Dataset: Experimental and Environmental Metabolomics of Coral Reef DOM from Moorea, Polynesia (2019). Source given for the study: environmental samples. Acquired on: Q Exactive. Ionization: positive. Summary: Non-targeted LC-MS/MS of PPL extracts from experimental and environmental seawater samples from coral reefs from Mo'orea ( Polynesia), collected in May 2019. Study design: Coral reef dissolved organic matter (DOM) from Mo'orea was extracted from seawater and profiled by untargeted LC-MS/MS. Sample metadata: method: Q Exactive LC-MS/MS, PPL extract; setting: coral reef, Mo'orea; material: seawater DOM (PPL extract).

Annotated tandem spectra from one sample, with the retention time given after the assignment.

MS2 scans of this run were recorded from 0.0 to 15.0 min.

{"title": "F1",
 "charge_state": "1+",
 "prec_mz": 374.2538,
 "msms": {"85.0286": [82, "C4H5O2+"], "95.0857": 3, "101.0234": [8, "C4H5O3+"], "103.0391": [7, "C4H7O3+"], "107.0854": 3, "109.0648": 3, "109.1013": 3, "123.0806": [4, "C8H11O+"], "144.1020": [5, "C7H14NO2+"], "203.0552": [19, "C8H11O6+ loss of C11H25N"], "339.1524": 3, "356.1902": 3, "357.1707": 3, "374.2539": [100, "C19H36NO6+ (precursor)"]}}
ID: [M+H]+ of CAR 12:1;O2, C19H35NO6 (rule-based lipid annotation). Only the carbons, unsaturation and extra oxygens of the chain are known. It comes off at 7.7 min.

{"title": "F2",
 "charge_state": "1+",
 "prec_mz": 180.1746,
 "msms": {"79.0545": [5, "C6H7+ loss of C6H15N"], "81.0700": [9, "C6H9+ loss of C6H13N"], "82.0652": [4, "C5H8N+ loss of C7H14"], "93.0701": [8, "C7H9+ loss of C5H13N"], "95.0855": [8, "C7H11+ loss of C5H11N"], "96.0809": [4, "C6H10N+ loss of C6H12"], "97.1013": [4, "C7H13+ loss of C5H9N"], "107.0856": [9, "C8H11+ loss of C4H11N"], "120.0807": 4, "121.1010": [7, "C9H13+ loss of C3H9N"], "134.1047": 6, "135.1167": [6, "C10H15+ loss of C2H7N"], "163.1487": [7, "C12H19+ loss of NH3"], "180.1747": [100, "C12H22N+ (precursor)"]}}
ID: Composition C12H22N+; not identified further. Possibly formed in the source. It comes off at 7.5 min.

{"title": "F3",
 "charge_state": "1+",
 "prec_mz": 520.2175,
 "msms": {"109.1012": [28, "C8H13+"], "122.0600": [11, "C7H8NO+"], "127.1117": [28, "C8H15O+"], "136.0757": [18, "C8H10NO+"], "146.0813": [7, "C6H12NO3+"], "149.0234": [78, "C8H5O3+"], "150.0550": [21, "C8H8NO2+"], "164.0706": [21, "C9H10NO2+"], "168.0656": [13, "C8H10NO3+"], "172.0606": [5, "C7H10NO4+"], "182.0812": [29, "C9H12NO3+"], "210.0762": [46, "C10H12NO4+"], "394.1134": [8, "C18H20NO9+ loss of C8H14O"], "520.2175": [100, "C26H34NO10+ (precursor)"]}}
ID: Best ion formula, uncertain: C26H34NO10+. It comes off at 7.4 min.

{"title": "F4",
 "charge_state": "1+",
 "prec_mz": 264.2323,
 "msms": {"219.1745": [100, "C15H23O+ loss of C2H7N"]}}
ID: Composition C17H30NO+; not identified further. Likely class: Benzene and substituted derivatives. It comes off at 7.8 min.

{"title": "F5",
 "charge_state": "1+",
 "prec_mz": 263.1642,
 "msms": {"119.0855": [8, "C9H11+ loss of C7H12O3"], "133.1012": [6, "C10H13+ loss of C6H10O3"], "135.0805": [5, "C9H11O+ loss of C7H12O2"], "143.0856": [9, "C11H11+ loss of C5H12O3"], "147.0804": [13, "C10H11O+ loss of C6H12O2"], "157.1013": [4, "C12H13+ loss of C4H10O3"], "159.1169": [6, "C12H15+ loss of C4H8O3"], "161.0961": [11, "C11H13O+ loss of C5H10O2"], "185.1325": [5, "C14H17+ loss of C2H6O3"], "189.0909": [10, "C12H13O2+ loss of C4H10O"], "203.1431": [9, "C14H19O+ loss of C2H4O2"], "207.1016": [9, "C12H15O3+ loss of C4H8"], "245.1537": [7, "C16H21O2+ loss of H2O"], "263.1642": [100, "C16H23O3+ (precursor)"]}}
ID: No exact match. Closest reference: artemisinin, CC1CCC2C(C)C(=O)OC3OC4(C)CCC1C32OO4 ([M+H-H2O]+ 265.1434), shifted by -1.9793 (+CH2 -O). That gives C16H23O3+. The scaffold is a hypothesis. It comes off at 7.6 min.

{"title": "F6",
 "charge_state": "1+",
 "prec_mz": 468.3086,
 "msms": {"86.0965": [18, "C5H12N+"], "104.1070": [87, "C5H14NO+"], "124.9998": [7, "C2H6O4P+"], "184.0733": [100, "C5H15NO4P+"], "285.2424": 3, "450.2980": [9, "C22H45NO6P+ loss of H2O"], "468.3089": [18, "C22H47NO7P+ (precursor)"]}}
ID: Lipid: LPC 14:0 (C22H46NO7P, [M+H]+). It comes off at 9.8 min.

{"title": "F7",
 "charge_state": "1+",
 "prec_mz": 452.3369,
 "msms": {"81.0701": [7, "C6H9+"], "93.0699": [7, "C7H9+"], "95.0856": [16, "C7H11+"], "107.0855": [7, "C8H11+"], "142.0866": [8, "C7H12NO2+"], "371.1833": 9, "389.1963": 9, "399.1722": 7, "416.3166": [10, "C26H42NO3+ loss of 2 H2O"], "417.1854": 13, "417.2320": 6, "434.3270": [18, "C26H44NO4+ loss of H2O"], "435.2008": 8, "452.3376": [100, "C26H46NO5+ (precursor)"]}}
ID: Composition C26H46NO5+; not identified further. It comes off at 7.7 min.

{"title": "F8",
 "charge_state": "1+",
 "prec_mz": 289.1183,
 "msms": {"81.0700": [4, "C6H9+"], "95.0856": [4, "C7H11+ loss of C8H6N2O4"], "119.0855": [4, "C9H11+ loss of C6H6N2O4"], "133.1012": [4, "C10H13+ loss of C5H4N2O4"], "186.0549": [4, "C11H8NO2+ loss of C4H9NO2"], "188.0941": [4, "C11H12N2O+•"], "203.1178": [5, "C12H15N2O+ loss of C3H2O3"], "221.1537": 5, "243.1136": [20, "C14H15N2O2+ loss of CH2O2"], "243.1747": 4, "261.1237": [8, "C14H17N2O3+ loss of CO"], "271.1081": [32, "C15H15N2O3+ loss of H2O"], "271.1692": 10, "289.1181": [100, "C15H17N2O4+ (precursor)"]}}
ID: Ion C15H17N2O4+, likely [M+H]+ of C15H16N2O4; structure open. It comes off at 7.7 min.

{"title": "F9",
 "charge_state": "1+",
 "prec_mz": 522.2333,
 "msms": {"122.0600": [14, "C7H8NO+"], "136.0758": [20, "C8H10NO+"], "146.0813": [8, "C6H12NO3+"], "149.0234": [71, "C8H5O3+"], "150.0550": [29, "C8H8NO2+"], "164.0707": [23, "C9H10NO2+"], "168.0656": [17, "C8H10NO3+"], "182.0812": [33, "C9H12NO3+"], "210.0762": [51, "C10H12NO4+"], "259.1329": [9, "C16H19O3+"], "376.1030": [14, "C18H18NO8+ loss of C8H18O2"], "394.1135": [21, "C18H20NO9+ loss of C8H16O"], "504.2231": [28, "C26H34NO9+ loss of H2O"], "522.2335": [100, "C26H36NO10+ (precursor)"]}}
ID: Best ion formula, uncertain: C26H36NO10+. It comes off at 7.2 min.

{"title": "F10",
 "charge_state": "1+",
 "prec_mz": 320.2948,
 "msms": {"85.1013": [17, "C6H13+"], "113.0596": 1, "127.1482": [1, "C9H19+ loss of C12H19NO"], "135.0804": [3, "C9H11O+ loss of C12H27N"], "149.0962": 1, "163.1120": 1, "177.1275": [2, "C12H17O+ loss of C9H21N"], "191.1431": [1, "C13H19O+ loss of C8H19N"], "194.1540": [7, "C12H20NO+ loss of C9H18"], "247.2058": [2, "C17H27O+ loss of C4H11N"], "261.2214": [3, "C18H29O+ loss of C3H9N"], "302.2837": [1, "C21H36N+ loss of H2O"], "320.2950": [100, "C21H38NO+ (precursor)"]}}
ID: Composition C21H38NO+; not identified further. Likely class: Benzene and substituted derivatives. It comes off at 9.4 min.

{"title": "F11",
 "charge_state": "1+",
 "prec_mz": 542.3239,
 "msms": {"86.0966": [21, "C5H12N+"], "89.0598": 4, "104.1070": [68, "C5H14NO+"], "124.9999": [9, "C2H6O4P+"], "184.0734": [100, "C5H15NO4P+"], "524.3145": [5, "C28H47NO6P+ loss of H2O"], "542.3248": [11, "C28H49NO7P+ (precursor)"]}}
ID: Fragments are those of a lysophosphatidylcholine. Mass fits LPC 20:5, C28H48NO7P, as [M+H]+. It comes off at 9.9 min.

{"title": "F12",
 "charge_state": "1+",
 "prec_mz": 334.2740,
 "msms": {"88.0758": [4, "C4H10NO+"], "101.0598": [10, "C5H9O2+"], "111.0441": [16, "C6H7O2+"], "129.0547": 12, "135.0805": [5, "C9H11O+ loss of C12H25NO"], "135.1168": [7, "C10H15+ loss of C11H21NO2"], "147.0652": 8, "153.1275": [12, "C10H17O+ loss of C11H19NO"], "171.1381": [9, "C10H19O2+ loss of C11H17N"], "222.1492": [10, "C13H20NO2+ loss of C8H16"], "247.2056": [4, "C17H27O+ loss of C4H9NO"], "281.1760": 5, "299.1904": 4, "334.2753": [100, "C21H36NO2+ (precursor)"]}}
ID: Ion C21H36NO2+, likely [M+H]+ of C21H35NO2; structure open. Likely class: Benzene and substituted derivatives. It comes off at 8.7 min.

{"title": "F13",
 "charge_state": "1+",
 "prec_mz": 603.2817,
 "msms": {"122.0602": [5, "C7H8NO+"], "122.0965": [5, "C8H12N+"], "150.0915": [32, "C9H12NO+"], "327.1346": [6, "C18H19N2O4+"], "408.1913": 3, "430.1772": [6, "C25H24N3O4+ loss of C8H15NO3"], "436.1872": [33, "C24H26N3O5+ loss of C9H13NO2"], "448.1870": [100, "C25H26N3O5+ loss of C8H13NO2"], "466.1977": [6, "C25H28N3O6+ loss of C8H11NO"], "585.2729": [5, "C33H37N4O6+ loss of H2O"]}}
ID: Ion C33H39N4O7+, likely [M+H]+ of C33H38N4O7; structure open. Likely class: Tetrapyrroles and derivatives. It comes off at 7.8 min.
Chance of each structure for C33H38N4O7 [M+H]+: CCc1c(Cc2[nH]c3c(c2C)C(=O)CC3=C2N=C(C=C3NC(=O)C(C(O)CO)=C3C)C(C)C2CCC(=O)O)[nH]c(C=O)c1C (in silico) (0.15); none of these (0.85)

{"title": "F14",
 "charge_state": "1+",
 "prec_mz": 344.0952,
 "msms": {"95.0493": [6, "C6H7O+"], "105.0336": [100, "C7H5O+"], "122.0601": 4, "146.0601": [4, "C9H8NO+ loss of C9H10O3S"], "148.0758": [11, "C9H10NO+ loss of C9H8O3S"], "151.0214": [6, "C8H7OS+ loss of C10H11NO3"], "176.0530": [13, "C10H10NS+ loss of C8H8O4"], "192.0656": [6, "C10H10NO3+ loss of C8H8OS"], "194.0636": [16, "C10H12NOS+ loss of C8H6O3"], "205.0321": [4, "C11H9O2S+ loss of C7H9NO2"], "207.1013": 4, "222.0585": [8, "C11H12NO2S+ loss of C7H6O2"], "291.1964": 5, "298.0899": [5, "C17H16NO2S+ loss of CH2O2"]}}
ID: Ion C18H18NO4S+, likely [M+H]+ of C18H17NO4S; structure open. It comes off at 7.9 min.
Chance of each structure for C18H17NO4S [M+H]+: O=C(CSCC(NC(=O)c1ccccc1)C(=O)O)c1ccccc1 (in silico) (0.21); none of these (0.79)

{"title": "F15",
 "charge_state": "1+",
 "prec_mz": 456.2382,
 "msms": {"129.0699": [25, "C10H9+"], "143.0856": [79, "C11H11+"], "157.1013": [36, "C12H13+"], "159.0806": [21, "C11H11O+"], "171.0805": [100, "C12H11O+"], "171.1168": [28, "C13H15+"], "225.0913": [21, "C15H13O2+"], "227.1069": [20, "C15H15O2+"], "245.1172": [25, "C15H17O3+"], "339.1746": [34, "C25H23O+ loss of CH11NO5"], "357.1852": [56, "C25H25O2+ loss of CH9NO4"], "367.1695": [30, "C26H23O2+ loss of H11NO4"], "385.1798": [34, "C26H25O3+ loss of H9NO3"], "403.1904": [23, "C26H27O4+ loss of 2 H2O + NH3"]}}
ID: Composition C26H34NO6+; not identified further. It comes off at 8.9 min.

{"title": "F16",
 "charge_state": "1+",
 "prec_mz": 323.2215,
 "msms": {"91.0543": [42, "C7H7+"], "93.0699": [36, "C7H9+"], "105.0699": [36, "C8H9+"], "119.0856": [39, "C9H11+"], "121.1012": [58, "C9H13+"], "131.0856": [34, "C10H11+ loss of C9H20O4"], "133.1012": [100, "C10H13+ loss of C9H18O4"], "135.1168": [41, "C10H15+ loss of C9H16O4"], "145.1012": [30, "C11H13+ loss of C8H18O4"], "147.1169": [72, "C11H15+ loss of C8H16O4"], "171.1169": [32, "C13H15+ loss of C6H16O4"], "213.1638": [87, "C16H21+ loss of C3H10O4"], "231.1745": [82, "C16H23O+ loss of C3H8O3"], "323.2213": [44, "C19H31O4+ (precursor)"]}}
ID: Composition C19H31O4+; not identified further. It comes off at 9.3 min.

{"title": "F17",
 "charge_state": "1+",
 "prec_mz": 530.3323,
 "msms": {"81.0701": [48, "C6H9+"], "93.0699": [43, "C7H9+"], "95.0855": [47, "C7H11+"], "105.0699": [52, "C8H9+"], "119.0856": [61, "C9H11+"], "121.1012": [57, "C9H13+"], "133.1012": [58, "C10H13+"], "135.1168": [43, "C10H15+"], "147.1169": [59, "C11H15+"], "159.1169": [48, "C12H15+"], "161.1326": [96, "C12H17+"], "175.1482": [73, "C13H19+"], "241.1952": [100, "C18H25+"], "259.2058": [92, "C18H27O+"]}}
ID: Ion C27H48NO9+, likely [M+NH4]+ of C27H44O9; structure open. It comes off at 9.9 min.

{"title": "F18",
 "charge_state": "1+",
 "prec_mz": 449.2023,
 "msms": {"87.0442": [99, "C4H7O2+"], "95.0855": [6, "C7H11+"], "99.0441": [10, "C5H7O2+"], "105.0547": [19, "C4H9O3+"], "107.0857": [7, "C8H11+"], "119.0860": [6, "C9H11+"], "155.0704": [100, "C8H11O3+"], "173.0813": [36, "C8H13O4+"], "173.0960": [6, "C12H13O+"], "191.0915": [21, "C8H15O5+"], "234.1126": 7, "259.1176": [21, "C12H19O6+ loss of C8H14O5"], "277.1276": [7, "C12H21O7+ loss of C8H12O4"], "431.2021": 6}}
ID: Composition C20H33O11+; not identified further. It comes off at 7.3 min.

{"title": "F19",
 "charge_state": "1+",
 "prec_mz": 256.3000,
 "msms": {"89.0597": 1, "105.0699": 4, "135.1016": 2, "144.1748": [14, "C9H22N+ loss of C8H16"], "256.3000": [100, "C17H38N+ (precursor)"]}}
ID: Composition C17H38N+; not identified further. Likely class: Organonitrogen compounds. It comes off at 9.2 min.

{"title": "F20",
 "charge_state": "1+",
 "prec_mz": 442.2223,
 "msms": {"129.0698": [5, "C10H9+"], "143.0856": [7, "C11H11+"], "157.0649": [14, "C11H9O+"], "171.0805": [100, "C12H11O+"], "183.0804": [5, "C13H11O+"], "209.0961": [7, "C15H13O+"], "211.0754": [11, "C14H11O2+"], "307.1481": [6, "C24H19+ loss of CH13NO6"], "317.1325": 6, "325.1587": [14, "C24H21O+ loss of CH11NO5"], "335.1431": 26, "353.1538": [39, "C25H21O2+ loss of H11NO4"], "371.1642": [16, "C25H23O3+ loss of H9NO3"], "389.1746": [11, "C25H25O4+ loss of 2 H2O + NH3"]}}
ID: Ion C25H32NO6+, likely [M+NH4]+ of C25H28O6; structure open. It comes off at 8.5 min.

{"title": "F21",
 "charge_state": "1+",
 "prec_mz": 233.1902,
 "msms": {"107.0856": [2, "C8H11+ loss of C8H14O"], "119.0857": [2, "C9H11+ loss of C7H14O"], "121.0649": [2, "C8H9O+ loss of C8H16"], "121.1011": [1, "C9H13+ loss of C7H12O"], "135.0805": [6, "C9H11O+ loss of C7H14"], "135.1169": [2, "C10H15+ loss of C6H10O"], "145.1014": [2, "C11H13+ loss of C5H12O"], "147.0808": [1, "C10H11O+ loss of C6H14"], "159.1170": [1, "C12H15+ loss of C4H10O"], "162.1041": [13, "C11H14O+•"], "163.1118": [15, "C11H15O+ loss of C5H10"], "177.1275": [4, "C12H17O+ loss of C4H8"], "191.1430": [2, "C13H19O+ loss of C3H6"], "233.1902": [100, "C16H25O+ (precursor)"]}}
ID: Composition C16H25O+; not identified further. It comes off at 10.5 min.

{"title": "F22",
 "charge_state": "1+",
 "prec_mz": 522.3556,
 "msms": {"86.0965": [18, "C5H12N+"], "104.1070": [79, "C5H14NO+"], "124.9998": [8, "C2H6O4P+"], "184.0733": [100, "C5H15NO4P+"], "504.3449": [7, "C26H51NO6P+ loss of H2O"], "522.3554": [16, "C26H53NO7P+ (precursor)"]}}
ID: Fragments are those of a lysophosphatidylcholine. Mass fits LPC 18:1, C26H52NO7P, as [M+H]+. It comes off at 10.5 min.

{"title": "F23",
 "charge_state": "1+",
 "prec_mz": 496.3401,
 "msms": {"86.0965": [18, "C5H12N+"], "104.1070": [84, "C5H14NO+"], "124.9999": [7, "C2H6O4P+"], "184.0734": [100, "C5H15NO4P+"], "299.2582": 3, "478.3294": [8, "C24H49NO6P+ loss of H2O"], "496.3401": [17, "C24H51NO7P+ (precursor)"]}}
ID: [M+H]+ of LPC 16:0, C24H50NO7P (rule-based lipid annotation). It comes off at 10.3 min.

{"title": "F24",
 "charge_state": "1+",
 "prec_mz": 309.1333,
 "msms": {"189.0911": [23, "C12H13O2+ loss of C4H8O4"], "195.1017": [43, "C11H15O3+ loss of C5H6O3"], "197.0809": [59, "C10H13O4+ loss of C6H8O2"], "199.0754": [45, "C13H11O2+ loss of C3H10O4"], "203.1066": [24, "C13H15O2+ loss of C3H6O4"], "217.0862": [53, "C13H13O3+ loss of C3H8O3"], "227.0706": [25, "C14H11O3+ loss of C2H10O3"], "231.1017": [100, "C14H15O3+ loss of C2H6O3"], "247.0967": [22, "C14H15O4+ loss of C2H6O2"], "259.0967": [46, "C15H15O4+ loss of CH6O2"], "263.1280": [48, "C15H19O4+ loss of CH2O2"], "273.1124": [22, "C16H17O4+ loss of 2 H2O"], "291.1230": [61, "C16H19O5+ loss of H2O"], "309.1332": [19, "C16H21O6+ (precursor)"]}}
ID: Ion C16H21O6+, likely [M+H]+ of C16H20O6; structure open. It comes off at 7.5 min.
Chance of each structure for C16H20O6 [M+H]+: COC1=C(OC)C(=O)C(CCC2(C)CCC(=O)O2)=C(C)C1=O (0.30); COC1=C(OC)C(=O)C(CC=C(C)CCC(=O)O)=C(C)C1=O (0.17); COCC12C(=O)C(OC)=CC(=O)C1CC=C(C)C2CC(=O)O (0.09); C=CCC1=C(C(C)(C)CC(=O)O)C(=O)C(OC)=C(OC)C1=O (0.04); none of these (0.40)

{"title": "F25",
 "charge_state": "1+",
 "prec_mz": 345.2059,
 "msms": {"81.0700": [5, "C6H9+"], "105.0700": [13, "C8H9+"], "119.0855": [5, "C9H11+"], "121.1012": [7, "C9H13+"], "123.0804": [6, "C8H11O+"], "133.0649": [8, "C9H9O+"], "137.0961": [9, "C9H13O+"], "165.0911": [100, "C10H13O2+ loss of C11H16O2"], "211.1120": [6, "C15H15O+ loss of C6H14O3"], "253.1592": [5, "C18H21O+ loss of C3H8O3"], "257.1173": [7, "C16H17O3+ loss of C5H12O"], "313.1797": [6, "C20H25O3+ loss of CH4O"], "327.1957": [7, "C21H27O3+ loss of H2O"], "345.2062": [86, "C21H29O4+ (precursor)"]}}
ID: Composition C21H29O4+; not identified further. It comes off at 8.8 min.

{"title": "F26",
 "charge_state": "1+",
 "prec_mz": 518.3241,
 "msms": {"86.0966": [18, "C5H12N+"], "104.1070": [75, "C5H14NO+"], "124.9999": [8, "C2H6O4P+"], "184.0734": [100, "C5H15NO4P+"], "500.3144": [7, "C26H47NO6P+ loss of H2O"], "518.3251": [12, "C26H49NO7P+ (precursor)"]}}
ID: LPC 18:3, C26H48NO7P, [M+H]+; lysophosphatidylcholine by its class-specific fragments. It comes off at 9.9 min.
